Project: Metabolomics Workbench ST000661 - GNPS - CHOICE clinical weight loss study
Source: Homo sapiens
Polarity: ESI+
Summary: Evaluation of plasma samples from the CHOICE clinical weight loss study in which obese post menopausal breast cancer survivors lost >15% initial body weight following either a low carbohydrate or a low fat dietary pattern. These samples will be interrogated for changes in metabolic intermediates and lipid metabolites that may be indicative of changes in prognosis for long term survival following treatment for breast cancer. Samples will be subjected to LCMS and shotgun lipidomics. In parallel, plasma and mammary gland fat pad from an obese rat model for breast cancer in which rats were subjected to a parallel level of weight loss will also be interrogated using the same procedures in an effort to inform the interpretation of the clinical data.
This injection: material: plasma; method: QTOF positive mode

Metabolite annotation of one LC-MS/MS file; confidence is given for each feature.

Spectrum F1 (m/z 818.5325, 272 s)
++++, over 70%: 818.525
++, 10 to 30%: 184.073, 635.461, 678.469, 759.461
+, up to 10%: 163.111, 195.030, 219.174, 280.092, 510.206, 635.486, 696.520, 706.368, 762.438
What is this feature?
No confident match or formula.

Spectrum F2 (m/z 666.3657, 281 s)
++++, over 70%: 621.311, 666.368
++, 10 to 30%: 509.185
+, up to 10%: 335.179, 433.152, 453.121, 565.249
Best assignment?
Unassigned.

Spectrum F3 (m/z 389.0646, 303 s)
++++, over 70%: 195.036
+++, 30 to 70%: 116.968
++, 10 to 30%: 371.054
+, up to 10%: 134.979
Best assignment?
Unknown.

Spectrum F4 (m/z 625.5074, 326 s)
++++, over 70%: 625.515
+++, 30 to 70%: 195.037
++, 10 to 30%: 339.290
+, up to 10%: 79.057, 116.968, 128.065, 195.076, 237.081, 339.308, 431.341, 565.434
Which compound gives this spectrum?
Not annotated.
